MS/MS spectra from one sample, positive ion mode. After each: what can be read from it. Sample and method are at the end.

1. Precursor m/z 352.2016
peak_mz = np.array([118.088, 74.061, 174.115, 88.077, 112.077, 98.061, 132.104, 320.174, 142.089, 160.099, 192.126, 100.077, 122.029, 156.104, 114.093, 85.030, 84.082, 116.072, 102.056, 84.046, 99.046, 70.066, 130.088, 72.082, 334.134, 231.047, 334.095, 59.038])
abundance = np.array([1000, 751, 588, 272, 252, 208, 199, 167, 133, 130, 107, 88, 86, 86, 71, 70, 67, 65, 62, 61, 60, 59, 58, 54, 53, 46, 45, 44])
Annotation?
Unassigned. tR 2.8 min.

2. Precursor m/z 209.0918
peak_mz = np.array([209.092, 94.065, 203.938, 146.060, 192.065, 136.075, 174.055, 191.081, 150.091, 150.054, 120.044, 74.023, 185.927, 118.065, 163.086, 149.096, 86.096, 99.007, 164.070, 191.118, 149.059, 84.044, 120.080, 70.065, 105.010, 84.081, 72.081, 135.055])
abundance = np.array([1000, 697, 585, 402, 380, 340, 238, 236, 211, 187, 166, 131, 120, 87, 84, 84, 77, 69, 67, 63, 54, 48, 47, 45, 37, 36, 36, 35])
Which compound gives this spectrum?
Assigned ions: 192.065 C10H10NO3+, 146.060 C9H8NO+, 136.075 C8H10NO+, 94.065 C6H8N+. Kynurenine, Nc1ccccc1C(=O)CC(N)C(=O)O or a close isomer (C10H12N2O3, [M+H]+). Likely class: Organooxygen compounds. Confidence 0.94. tR 2.7 min.
Possible structures for C10H12N2O3 [M+H]+ (probability): 47% Kynurenine, Nc1ccccc1C(=O)CC(N)C(=O)O | 53% none of these

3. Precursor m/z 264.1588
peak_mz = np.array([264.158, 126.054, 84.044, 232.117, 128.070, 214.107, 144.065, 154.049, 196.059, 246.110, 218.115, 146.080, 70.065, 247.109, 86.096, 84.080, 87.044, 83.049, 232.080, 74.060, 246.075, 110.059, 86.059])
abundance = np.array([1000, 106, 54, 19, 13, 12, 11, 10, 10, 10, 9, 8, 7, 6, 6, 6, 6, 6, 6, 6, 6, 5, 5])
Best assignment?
Composition C15H22NO3+; not identified further. Confidence 0.97. tR 2.5 min.

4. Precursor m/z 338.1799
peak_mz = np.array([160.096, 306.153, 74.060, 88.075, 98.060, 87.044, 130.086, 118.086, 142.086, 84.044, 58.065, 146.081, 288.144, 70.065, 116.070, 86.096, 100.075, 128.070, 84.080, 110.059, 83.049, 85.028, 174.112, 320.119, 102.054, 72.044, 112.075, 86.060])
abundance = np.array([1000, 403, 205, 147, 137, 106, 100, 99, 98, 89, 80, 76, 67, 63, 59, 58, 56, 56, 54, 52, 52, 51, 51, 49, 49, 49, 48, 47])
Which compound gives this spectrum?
Ion C14H28NO8+, likely [M+H]+ of C14H27NO8; structure open. Likely class: Organooxygen compounds. Confidence 0.95. tR 2.5 min.

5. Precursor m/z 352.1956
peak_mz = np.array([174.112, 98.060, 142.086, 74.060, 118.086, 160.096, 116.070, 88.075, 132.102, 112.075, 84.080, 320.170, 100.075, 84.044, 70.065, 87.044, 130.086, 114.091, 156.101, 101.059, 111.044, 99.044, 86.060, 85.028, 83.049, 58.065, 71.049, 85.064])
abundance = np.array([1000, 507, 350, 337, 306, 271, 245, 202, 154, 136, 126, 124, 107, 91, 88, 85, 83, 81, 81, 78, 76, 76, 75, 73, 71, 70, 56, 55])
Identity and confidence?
Composition C15H30NO8+; not identified further. Likely class: Organooxygen compounds. Confidence 1.00. tR 2.5 min.

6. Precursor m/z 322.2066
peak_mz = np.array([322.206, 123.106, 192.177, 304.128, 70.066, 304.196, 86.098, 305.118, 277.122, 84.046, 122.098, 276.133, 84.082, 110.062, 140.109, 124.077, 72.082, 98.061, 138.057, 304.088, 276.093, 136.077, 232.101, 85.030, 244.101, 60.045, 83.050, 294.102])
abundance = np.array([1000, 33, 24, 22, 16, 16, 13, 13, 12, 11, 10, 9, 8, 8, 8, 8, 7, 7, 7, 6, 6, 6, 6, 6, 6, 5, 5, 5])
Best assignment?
Unknown. tR 3.3 min.

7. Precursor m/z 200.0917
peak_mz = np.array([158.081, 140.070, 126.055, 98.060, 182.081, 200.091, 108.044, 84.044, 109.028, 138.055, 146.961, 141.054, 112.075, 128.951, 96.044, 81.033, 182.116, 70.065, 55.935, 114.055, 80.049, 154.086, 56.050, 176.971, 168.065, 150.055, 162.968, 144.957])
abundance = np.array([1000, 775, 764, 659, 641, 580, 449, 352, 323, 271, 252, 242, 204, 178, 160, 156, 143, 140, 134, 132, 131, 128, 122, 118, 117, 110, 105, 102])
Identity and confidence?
Peaks explained: 158.081 C7H12NO3+, 140.070 C7H10NO2+. Composition C9H14NO4+; not identified further. Confidence 1.00. tR 2.7 min.

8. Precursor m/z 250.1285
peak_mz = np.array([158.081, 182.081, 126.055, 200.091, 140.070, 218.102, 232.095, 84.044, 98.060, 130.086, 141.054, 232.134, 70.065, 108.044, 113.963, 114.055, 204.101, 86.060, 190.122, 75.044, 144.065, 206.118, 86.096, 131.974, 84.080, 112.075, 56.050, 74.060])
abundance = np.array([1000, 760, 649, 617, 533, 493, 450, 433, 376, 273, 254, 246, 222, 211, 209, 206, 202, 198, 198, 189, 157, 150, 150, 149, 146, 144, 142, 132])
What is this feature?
Ion C10H20NO6+, likely [M+H]+ of C10H19NO6; structure open. Likely class: Organooxygen compounds. Confidence 0.94. tR 2.6 min.

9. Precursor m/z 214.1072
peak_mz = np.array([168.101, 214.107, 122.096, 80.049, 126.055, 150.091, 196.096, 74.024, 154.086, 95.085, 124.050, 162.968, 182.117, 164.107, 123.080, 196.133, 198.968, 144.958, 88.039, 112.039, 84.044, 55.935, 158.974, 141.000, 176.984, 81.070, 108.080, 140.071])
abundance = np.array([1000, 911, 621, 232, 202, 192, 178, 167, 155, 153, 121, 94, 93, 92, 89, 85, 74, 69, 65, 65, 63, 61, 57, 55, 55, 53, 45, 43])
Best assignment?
Formula C10H15NO4, ion [M+H]+. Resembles kainic acid (C=C(C)C1CNC(C(=O)O)C1CC(=O)O) but not peak for peak; possibly an isomer. Belongs to Organic acids and derivatives / Carboxylic acids and derivatives. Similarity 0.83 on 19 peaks. tR 2.7 min.

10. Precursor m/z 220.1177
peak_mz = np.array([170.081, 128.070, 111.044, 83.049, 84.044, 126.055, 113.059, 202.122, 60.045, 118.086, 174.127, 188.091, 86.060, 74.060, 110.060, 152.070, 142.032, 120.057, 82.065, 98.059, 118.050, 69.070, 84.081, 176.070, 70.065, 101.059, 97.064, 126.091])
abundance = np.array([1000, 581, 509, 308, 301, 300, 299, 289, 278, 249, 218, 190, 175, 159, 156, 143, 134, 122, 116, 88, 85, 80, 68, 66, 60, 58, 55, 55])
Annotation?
Fragments: 170.081 C8H12NO3+, 128.070 C6H10NO2+, 111.044 C6H7O2+, 83.049 C5H7O+. Ion C9H18NO5+, likely [M+H]+ of C9H17NO5; structure open. Likely class: Organooxygen compounds. Confidence 0.94. tR 2.8 min.

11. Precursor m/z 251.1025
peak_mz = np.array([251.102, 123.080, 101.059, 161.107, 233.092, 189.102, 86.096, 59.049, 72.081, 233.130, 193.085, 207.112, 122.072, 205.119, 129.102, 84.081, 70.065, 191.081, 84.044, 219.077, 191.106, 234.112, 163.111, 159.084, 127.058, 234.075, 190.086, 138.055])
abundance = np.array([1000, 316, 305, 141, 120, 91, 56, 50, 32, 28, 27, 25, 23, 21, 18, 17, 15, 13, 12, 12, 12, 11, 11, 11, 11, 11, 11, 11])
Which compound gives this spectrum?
Composition C12H15N2O4+; not identified further. Confidence 1.00. tR 2.7 min.

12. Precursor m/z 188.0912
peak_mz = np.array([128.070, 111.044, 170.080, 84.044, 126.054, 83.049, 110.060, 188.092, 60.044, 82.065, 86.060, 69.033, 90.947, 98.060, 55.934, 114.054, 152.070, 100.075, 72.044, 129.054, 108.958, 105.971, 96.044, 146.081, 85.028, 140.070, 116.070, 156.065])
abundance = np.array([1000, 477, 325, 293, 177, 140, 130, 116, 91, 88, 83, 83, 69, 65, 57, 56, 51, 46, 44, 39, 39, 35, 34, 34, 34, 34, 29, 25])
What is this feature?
Assigned ions: 170.080 C8H12NO3+, 128.070 C6H10NO2+, 111.044 C6H7O2+. Composition C8H14NO4+; not identified further. Likely class: Organooxygen compounds. Confidence 1.00. tR 2.5 min.

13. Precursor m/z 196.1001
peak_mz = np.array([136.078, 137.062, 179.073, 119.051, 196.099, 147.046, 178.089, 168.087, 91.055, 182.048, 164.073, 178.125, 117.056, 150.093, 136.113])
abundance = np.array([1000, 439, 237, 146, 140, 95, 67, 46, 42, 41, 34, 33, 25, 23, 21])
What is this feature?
No confident match or formula. tR 3.1 min.

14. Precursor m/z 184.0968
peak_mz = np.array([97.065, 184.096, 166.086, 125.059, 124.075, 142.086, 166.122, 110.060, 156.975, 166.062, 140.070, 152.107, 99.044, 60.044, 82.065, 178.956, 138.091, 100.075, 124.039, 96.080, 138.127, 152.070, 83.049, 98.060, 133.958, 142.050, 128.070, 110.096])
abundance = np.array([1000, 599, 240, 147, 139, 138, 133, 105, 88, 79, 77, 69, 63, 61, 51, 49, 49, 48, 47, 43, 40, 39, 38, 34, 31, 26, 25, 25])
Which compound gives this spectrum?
Composition C9H14NO3+; not identified further. Confidence 0.99. tR 2.6 min.

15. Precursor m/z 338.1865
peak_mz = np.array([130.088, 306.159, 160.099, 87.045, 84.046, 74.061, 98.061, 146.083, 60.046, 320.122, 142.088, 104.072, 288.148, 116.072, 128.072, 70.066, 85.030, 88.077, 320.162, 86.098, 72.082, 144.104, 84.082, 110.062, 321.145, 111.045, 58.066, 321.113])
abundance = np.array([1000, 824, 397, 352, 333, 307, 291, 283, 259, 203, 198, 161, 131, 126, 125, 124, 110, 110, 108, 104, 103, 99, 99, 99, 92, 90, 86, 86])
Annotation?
Not annotated. tR 2.9 min.

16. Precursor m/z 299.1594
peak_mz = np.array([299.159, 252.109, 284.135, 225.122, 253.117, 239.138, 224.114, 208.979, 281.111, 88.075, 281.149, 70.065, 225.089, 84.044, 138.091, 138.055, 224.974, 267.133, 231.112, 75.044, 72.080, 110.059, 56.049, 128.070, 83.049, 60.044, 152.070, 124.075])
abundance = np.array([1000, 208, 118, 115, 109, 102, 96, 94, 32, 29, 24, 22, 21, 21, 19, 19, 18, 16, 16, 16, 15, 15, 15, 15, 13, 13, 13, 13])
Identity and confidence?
Peaks explained: 253.117 C12H17N2O4+, 225.122 C11H17N2O3+. Ion C14H23N2O5+, likely [M+H]+ of C14H22N2O5; structure open. Confidence 0.93. tR 2.5 min.

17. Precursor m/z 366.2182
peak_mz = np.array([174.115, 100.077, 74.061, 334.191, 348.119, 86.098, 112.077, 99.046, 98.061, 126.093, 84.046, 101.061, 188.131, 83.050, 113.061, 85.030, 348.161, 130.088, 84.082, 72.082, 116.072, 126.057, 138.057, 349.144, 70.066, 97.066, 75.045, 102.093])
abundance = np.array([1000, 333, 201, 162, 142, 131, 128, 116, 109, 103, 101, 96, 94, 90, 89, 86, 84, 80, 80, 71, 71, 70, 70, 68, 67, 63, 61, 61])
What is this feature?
Unknown. tR 3.0 min.

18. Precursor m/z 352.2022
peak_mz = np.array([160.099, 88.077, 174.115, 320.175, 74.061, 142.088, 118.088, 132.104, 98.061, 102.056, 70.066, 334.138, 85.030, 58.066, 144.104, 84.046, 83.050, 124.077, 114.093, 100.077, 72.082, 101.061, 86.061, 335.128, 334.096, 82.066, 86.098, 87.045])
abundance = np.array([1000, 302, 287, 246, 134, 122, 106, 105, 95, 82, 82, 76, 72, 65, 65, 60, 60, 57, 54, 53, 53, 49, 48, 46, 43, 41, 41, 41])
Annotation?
Not annotated. tR 3.1 min.

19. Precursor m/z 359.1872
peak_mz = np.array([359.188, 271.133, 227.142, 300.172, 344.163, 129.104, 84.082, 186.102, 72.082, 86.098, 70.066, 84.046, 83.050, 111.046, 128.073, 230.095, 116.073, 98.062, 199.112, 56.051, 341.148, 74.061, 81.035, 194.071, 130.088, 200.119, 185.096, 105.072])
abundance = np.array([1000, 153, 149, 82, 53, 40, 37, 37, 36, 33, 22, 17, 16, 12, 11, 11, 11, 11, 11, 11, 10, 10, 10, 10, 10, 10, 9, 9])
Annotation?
No annotation. tR 3.0 min.

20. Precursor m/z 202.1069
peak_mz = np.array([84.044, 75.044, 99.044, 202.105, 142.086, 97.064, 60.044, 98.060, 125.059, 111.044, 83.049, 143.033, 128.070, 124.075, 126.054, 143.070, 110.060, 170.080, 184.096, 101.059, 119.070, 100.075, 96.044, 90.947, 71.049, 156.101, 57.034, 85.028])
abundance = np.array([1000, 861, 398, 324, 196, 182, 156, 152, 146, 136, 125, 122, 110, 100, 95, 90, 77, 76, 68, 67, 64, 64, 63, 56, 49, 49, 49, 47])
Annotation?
Composition C9H16NO4+; not identified further. Confidence 1.00. tR 2.5 min.

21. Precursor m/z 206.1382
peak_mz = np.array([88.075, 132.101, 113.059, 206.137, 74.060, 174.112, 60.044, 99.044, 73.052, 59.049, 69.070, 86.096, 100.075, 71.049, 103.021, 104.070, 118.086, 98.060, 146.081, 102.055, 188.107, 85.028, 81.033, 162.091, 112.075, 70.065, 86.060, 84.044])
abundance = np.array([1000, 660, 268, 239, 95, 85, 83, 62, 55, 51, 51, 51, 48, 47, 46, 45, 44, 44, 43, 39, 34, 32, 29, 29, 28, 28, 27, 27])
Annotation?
Main product ions: 132.101 C6H14NO2+, 88.075 C4H10NO+. Composition C9H20NO4+; not identified further. Confidence 0.99. tR 2.5 min.

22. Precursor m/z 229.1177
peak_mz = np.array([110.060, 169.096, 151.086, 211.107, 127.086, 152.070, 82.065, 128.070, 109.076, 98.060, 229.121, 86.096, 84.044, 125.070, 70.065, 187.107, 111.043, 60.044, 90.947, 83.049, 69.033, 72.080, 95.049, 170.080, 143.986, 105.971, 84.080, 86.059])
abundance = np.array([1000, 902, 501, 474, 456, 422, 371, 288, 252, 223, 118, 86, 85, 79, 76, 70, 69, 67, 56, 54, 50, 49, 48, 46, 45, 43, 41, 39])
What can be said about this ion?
Composition C10H17N2O4+; not identified further. Confidence 1.00. tR 2.5 min.
Possible structures for C10H18N2O5 [M+H-H2O]+ (probability): 5% CC(=O)NC1C(O)OC(C)C(O)C1NC(C)=O | 5% 2,4-diacetamido-2,4,6-trideoxy-altrose, CC(=O)NC1C(C)OC(O)C(NC(C)=O)C1O | 90% none of these

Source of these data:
Source given for the study: environmental samples
Study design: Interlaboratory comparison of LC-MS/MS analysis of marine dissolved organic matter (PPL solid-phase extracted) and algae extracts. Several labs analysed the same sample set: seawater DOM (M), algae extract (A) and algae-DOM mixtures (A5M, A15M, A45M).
Sample metadata: method: laboratory 16; material: marine dissolved organic matter, PPL extract; extract: PPL solid-phase extraction
Data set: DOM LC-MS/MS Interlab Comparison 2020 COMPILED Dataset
